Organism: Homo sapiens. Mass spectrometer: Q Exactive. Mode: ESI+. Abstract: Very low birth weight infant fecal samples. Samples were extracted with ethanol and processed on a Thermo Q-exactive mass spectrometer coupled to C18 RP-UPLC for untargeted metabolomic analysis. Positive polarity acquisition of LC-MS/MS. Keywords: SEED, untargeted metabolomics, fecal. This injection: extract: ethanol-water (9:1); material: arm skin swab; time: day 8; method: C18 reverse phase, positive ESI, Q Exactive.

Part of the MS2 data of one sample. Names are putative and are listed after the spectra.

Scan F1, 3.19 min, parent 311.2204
67.0545 (rel. int. 27) [C5H7+]
71.0858 (rel. int. 48) [C5H11+]
81.0700 (rel. int. 34) [C6H9+]
83.0856 (rel. int. 20) [C6H11+]
93.0699 (rel. int. 29) [C7H9+]
95.0491 (rel. int. 22) [C6H7O+]
95.0855 (rel. int. 39) [C7H11+]
97.1012 (rel. int. 20) [C7H13+]
99.0804 (rel. int. 50) [C6H11O+]
107.0855 (rel. int. 30) [C8H11+]
109.1012 (rel. int. 42) [C8H13+]
119.0855 (rel. int. 21) [C9H11+]
125.0960 (rel. int. 34)
127.1116 (rel. int. 23)
137.0960 (rel. int. 26) [C9H13O+]
139.1117 (rel. int. 42)
151.1118 (rel. int. 34) [C10H15O+]
155.1066 (rel. int. 37) [C9H15O2+]
163.1118 (rel. int. 24) [C11H15O+]
275.1994 (rel. int. 40) [C18H27O2+]
293.2097 (rel. int. 100) [C18H29O3+]
294.2131 (rel. int. 21)
Scan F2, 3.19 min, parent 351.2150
81.0701 (rel. int. 6) [C6H9+]
85.0650 (rel. int. 4) [C5H9O+]
93.0699 (rel. int. 6) [C7H9+]
95.0491 (rel. int. 4) [C6H7O+]
95.0855 (rel. int. 7) [C7H11+]
99.0441 (rel. int. 8) [C5H7O2+]
99.0804 (rel. int. 4) [C6H11O+]
105.0700 (rel. int. 4) [C8H9+]
107.0855 (rel. int. 6) [C8H11+]
109.0648 (rel. int. 4) [C7H9O+]
109.1011 (rel. int. 5) [C8H13+]
111.0804 (rel. int. 5) [C7H11O+]
119.0854 (rel. int. 4) [C9H11+]
123.0804 (rel. int. 6)
125.0959 (rel. int. 6)
135.0806 (rel. int. 4) [C9H11O+]
145.1009 (rel. int. 4) [C11H13+]
149.0596 (rel. int. 4) [C9H9O2+]
149.0960 (rel. int. 4) [C10H13O+]
165.0906 (rel. int. 4) [C10H13O2+]
333.2051 (rel. int. 6) [C20H29O4+]
351.2143 (rel. int. 100) [precursor]
Scan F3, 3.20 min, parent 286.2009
67.0546 (rel. int. 8) [C5H7+]
69.0702 (rel. int. 6) [C5H9+]
71.0494 (rel. int. 5) [C4H7O+]
71.0858 (rel. int. 5) [C5H11+]
81.0700 (rel. int. 7) [C6H9+]
85.0285 (rel. int. 6) [C4H5O2+]
86.0965 (rel. int. 45) [C5H12N+]
93.0699 (rel. int. 11) [C7H9+]
95.0855 (rel. int. 41) [C7H11+]
99.0440 (rel. int. 6) [C5H7O2+]
99.0805 (rel. int. 6) [C6H11O+]
107.0854 (rel. int. 5) [C8H11+]
109.1012 (rel. int. 23) [C8H13+]
113.0596 (rel. int. 6) [C6H9O2+]
119.0855 (rel. int. 17) [C9H11+]
125.0960 (rel. int. 10)
127.0753 (rel. int. 7) [C7H11O2+]
132.1018 (rel. int. 25) [C6H14NO2+]
137.0960 (rel. int. 22) [C9H13O+]
155.1066 (rel. int. 100) [C9H15O2+]
156.1101 (rel. int. 10)
181.1221 (rel. int. 5) [C11H17O2+]
Scan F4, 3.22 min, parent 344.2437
59.0496 (rel. int. 42) [C3H7O+]
67.0546 (rel. int. 28) [C5H7+]
71.0858 (rel. int. 28) [C5H11+]
81.0700 (rel. int. 39) [C6H9+]
93.0699 (rel. int. 51) [C7H9+]
95.0855 (rel. int. 60) [C7H11+]
99.0804 (rel. int. 40) [C6H11O+]
105.0335 (rel. int. 46) [C7H5O+]
107.0855 (rel. int. 47) [C8H11+]
109.1012 (rel. int. 34) [C8H13+]
119.0855 (rel. int. 30) [C9H11+]
121.1012 (rel. int. 38)
123.0804 (rel. int. 43)
125.0960 (rel. int. 54)
133.1012 (rel. int. 30) [C10H13+]
149.0597 (rel. int. 50) [C9H9O2+]
163.0754 (rel. int. 54) [C10H11O2+]
179.0702 (rel. int. 51) [C10H11O3+]
263.2000 (rel. int. 43) [C17H27O2+]
273.1846 (rel. int. 34) [C18H25O2+]
291.1948 (rel. int. 100) [C18H27O3+]
309.2044 (rel. int. 43) [C18H29O4+]
Scan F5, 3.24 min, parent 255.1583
57.0704 (rel. int. 10) [C4H9+]
83.0857 (rel. int. 3)
95.0856 (rel. int. 6) [C7H11+]
107.0855 (rel. int. 4)
109.1012 (rel. int. 18) [C8H13+]
111.0804 (rel. int. 4)
123.1167 (rel. int. 3)
125.0962 (rel. int. 5)
135.0804 (rel. int. 4) [C9H11O+]
135.1169 (rel. int. 3)
137.0960 (rel. int. 7) [C9H13O+]
139.0753 (rel. int. 13) [C8H11O2+]
149.1326 (rel. int. 11) [C11H17+]
151.1481 (rel. int. 11) [C11H19+]
153.0910 (rel. int. 3)
167.1431 (rel. int. 7) [C11H19O+]
191.1430 (rel. int. 4) [C13H19O+]
193.1588 (rel. int. 3)
195.1379 (rel. int. 100) [C12H19O2+]
196.1413 (rel. int. 14)
237.1484 (rel. int. 3)
255.1588 (rel. int. 10) [precursor]
Scan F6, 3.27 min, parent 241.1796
71.0494 (rel. int. 3)
71.0858 (rel. int. 54) [C5H11+]
72.0891 (rel. int. 3)
79.0544 (rel. int. 4) [C6H7+]
81.0700 (rel. int. 7) [C6H9+]
83.0493 (rel. int. 8) [C5H7O+]
83.0857 (rel. int. 5) [C6H11+]
93.0699 (rel. int. 4)
95.0856 (rel. int. 5) [C7H11+]
97.1012 (rel. int. 3)
99.0441 (rel. int. 7) [C5H7O2+]
99.0804 (rel. int. 43) [C6H11O+]
100.0836 (rel. int. 3)
107.0855 (rel. int. 58) [C8H11+]
108.0889 (rel. int. 6)
121.1011 (rel. int. 3)
125.0961 (rel. int. 100)
126.0994 (rel. int. 10)
143.1067 (rel. int. 16) [C8H15O2+]
181.1586 (rel. int. 7) [C12H21O+]
223.1336 (rel. int. 3)
223.1692 (rel. int. 4) [C14H23O2+]
Scan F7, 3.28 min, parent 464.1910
89.0597 (rel. int. 20) [C4H9O2+]
105.0335 (rel. int. 11) [C7H5O+]
125.0960 (rel. int. 1)
149.0234 (rel. int. 48) [C8H5O3+]
149.0597 (rel. int. 100) [C9H9O2+]
150.0267 (rel. int. 4)
150.0630 (rel. int. 9)
193.0499 (rel. int. 1)
193.0858 (rel. int. 22) [C11H13O3+]
194.0892 (rel. int. 2)
237.0757 (rel. int. 3)
281.1010 (rel. int. 1)
341.1028 (rel. int. 1)
Scan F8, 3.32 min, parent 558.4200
57.0340 (rel. int. 7) [C3H5O+]
59.0496 (rel. int. 100) [C3H7O+]
71.0494 (rel. int. 7) [C4H7O+]
85.0649 (rel. int. 5) [C5H9O+]
93.0699 (rel. int. 5) [C7H9+]
99.0440 (rel. int. 6) [C5H7O2+]
99.0804 (rel. int. 5) [C6H11O+]
107.0855 (rel. int. 10) [C8H11+]
109.0649 (rel. int. 5) [C7H9O+]
109.1012 (rel. int. 8) [C8H13+]
117.0910 (rel. int. 36) [C6H13O2+]
123.0805 (rel. int. 6)
125.0961 (rel. int. 16)
127.0752 (rel. int. 5) [C7H11O2+]
127.1117 (rel. int. 9) [C8H15O+]
133.1012 (rel. int. 4) [C10H13+]
143.1067 (rel. int. 13) [C8H15O2+]
153.0910 (rel. int. 6) [C9H13O2+]
155.1066 (rel. int. 5) [C9H15O2+]
175.1329 (rel. int. 13) [C9H19O3+]
209.1536 (rel. int. 5) [C13H21O2+]
227.1638 (rel. int. 5) [C13H23O3+]
Scan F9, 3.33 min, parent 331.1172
81.0700 (rel. int. 8) [C6H9+]
83.0856 (rel. int. 6) [C6H11+]
93.0698 (rel. int. 6) [C7H9+]
95.0855 (rel. int. 13) [C7H11+]
97.1012 (rel. int. 14) [C7H13+]
105.0335 (rel. int. 11) [C7H5O+]
107.0855 (rel. int. 10) [C8H11+]
109.1011 (rel. int. 5) [C8H13+]
113.0960 (rel. int. 7) [C7H13O+]
121.0283 (rel. int. 39) [C7H5O2+]
121.1011 (rel. int. 8)
125.0960 (rel. int. 23)
143.1067 (rel. int. 7)
149.0597 (rel. int. 98) [C9H9O2+]
150.0631 (rel. int. 7)
153.0910 (rel. int. 5) [C9H13O2+]
165.0546 (rel. int. 100) [C9H9O3+]
166.0580 (rel. int. 10)
171.1016 (rel. int. 8)
177.1637 (rel. int. 8)
189.1120 (rel. int. 21)
277.2156 (rel. int. 6)
Scan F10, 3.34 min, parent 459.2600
59.0496 (rel. int. 26) [C3H7O+]
71.0494 (rel. int. 18) [C4H7O+]
81.0700 (rel. int. 27) [C6H9+]
83.0492 (rel. int. 18) [C5H7O+]
93.0699 (rel. int. 25) [C7H9+]
95.0855 (rel. int. 31) [C7H11+]
97.1012 (rel. int. 29) [C7H13+]
99.0440 (rel. int. 34) [C5H7O2+]
107.0855 (rel. int. 36) [C8H11+]
109.1012 (rel. int. 38) [C8H13+]
123.0804 (rel. int. 17)
125.0961 (rel. int. 60)
133.1011 (rel. int. 53) [C10H13+]
149.0597 (rel. int. 21) [C9H9O2+]
151.1117 (rel. int. 46) [C10H15O+]
183.1016 (rel. int. 17) [C10H15O3+]
189.1121 (rel. int. 23) [C9H17O4+]
227.1277 (rel. int. 71) [C12H19O4+]
245.1373 (rel. int. 17) [C12H21O5+]
253.1431 (rel. int. 100) [C14H21O4+]
423.2358 (rel. int. 22) [C23H35O7+]
441.2477 (rel. int. 19) [C23H37O8+]
Scan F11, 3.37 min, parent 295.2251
69.0338 (rel. int. 10) [C4H5O+]
71.0494 (rel. int. 13) [C4H7O+]
81.0700 (rel. int. 14) [C6H9+]
93.0699 (rel. int. 11) [C7H9+]
95.0855 (rel. int. 20) [C7H11+]
99.0804 (rel. int. 9) [C6H11O+]
107.0855 (rel. int. 13) [C8H11+]
109.1011 (rel. int. 9) [C8H13+]
121.1011 (rel. int. 21)
123.0804 (rel. int. 9)
125.0597 (rel. int. 28) [C7H9O2+]
125.0960 (rel. int. 13)
127.1117 (rel. int. 26) [C8H15O+]
135.1167 (rel. int. 11) [C10H15+]
155.1066 (rel. int. 10) [C9H15O2+]
163.1117 (rel. int. 15) [C11H15O+]
177.1636 (rel. int. 10) [C13H21+]
181.1222 (rel. int. 11) [C11H17O2+]
191.1064 (rel. int. 15)
209.1171 (rel. int. 100) [C12H17O3+]
210.1206 (rel. int. 14)
277.1795 (rel. int. 10)
Scan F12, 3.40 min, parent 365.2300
69.0703 (rel. int. 24) [C5H9+]
71.0494 (rel. int. 22) [C4H7O+]
71.0858 (rel. int. 26) [C5H11+]
81.0701 (rel. int. 32) [C6H9+]
93.0698 (rel. int. 35) [C7H9+]
95.0856 (rel. int. 43) [C7H11+]
99.0441 (rel. int. 30) [C5H7O2+]
99.0804 (rel. int. 30) [C6H11O+]
107.0856 (rel. int. 33) [C8H11+]
109.0648 (rel. int. 23) [C7H9O+]
109.1013 (rel. int. 30) [C8H13+]
121.1012 (rel. int. 22)
123.0419 (rel. int. 21)
123.0804 (rel. int. 29)
125.0960 (rel. int. 30)
127.1118 (rel. int. 29) [C8H15O+]
133.1012 (rel. int. 22) [C10H13+]
135.0805 (rel. int. 24) [C9H11O+]
149.0598 (rel. int. 90) [C9H9O2+]
240.1603 (rel. int. 22)
347.1830 (rel. int. 25)
365.2313 (rel. int. 100) [precursor]

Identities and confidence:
F1 (311.2204): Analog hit: 8-hydroxy-8-(3-octyloxiran-2-yl)octanoic acid | CCCCCCCCC1OC1C(O)CCCCCCC(=O)O | [M+H-H2O]+ | delta +13.9793 | +O -H2. That gives C18H31O4+. Treat the relationship as a lead only.
F2 (351.2150): Ion C20H31O5+, likely [M+H]+ of C20H30O5; structure open. (p = 0.79)
F3 (286.2009): Ion formula C15H28NO4+; adduct and structure open.
F4 (344.2437): Ion C18H34NO5+, likely [M+NH4]+ of C18H30O5; structure open.
F5 (255.1583): Ion formula C14H23O4+; adduct and structure open.
F6 (241.1796): Ion C14H25O3+, likely [M+H]+ of C14H24O3; structure open.
F7 (464.1910): Ion C23H30NO9+, likely [M+NH4]+ of C23H26O9; structure open. Likely class: Benzene and substituted derivatives.
Possible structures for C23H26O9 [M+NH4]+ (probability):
O=C(OCCOCCOC(=O)c1ccccc1C(=O)OCCOCCO)c1ccccc1 (in silico): 0.23
none of these: 0.77
F8 (558.4200): [M+NH4]+ of C27H56O10: PPG (9), CC(O)COC(C)COC(C)COC(C)COC(C)COC(C)COC(C)COC(C)COC(C)CO. (p = 0.91).
Possible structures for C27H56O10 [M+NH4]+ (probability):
PPG (9), CC(O)COC(C)COC(C)COC(C)COC(C)COC(C)COC(C)COC(C)COC(C)CO: 0.91
none of these: 0.09
F9 (331.1172): Ion C18H19O6+, likely [M+H]+ of C18H18O6; structure open.
Possible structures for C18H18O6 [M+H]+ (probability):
O=C(OCCOCCOC(=O)c1ccc(O)cc1)c1ccccc1 (in silico): 0.15
O=C(OCCOCCOC(=O)c1ccccc1O)c1ccccc1 (in silico): 0.03
none of these: 0.82
F10 (459.2600): Ion formula C23H39O9+; adduct and structure open. (p = 0.96)
F11 (295.2251): Ion C18H31O3+, likely [M+H]+ of C18H30O3; structure open.
F12 (365.2300): Ion C21H33O5+, likely [M+H]+ of C21H32O5; structure open. (p = 0.76)
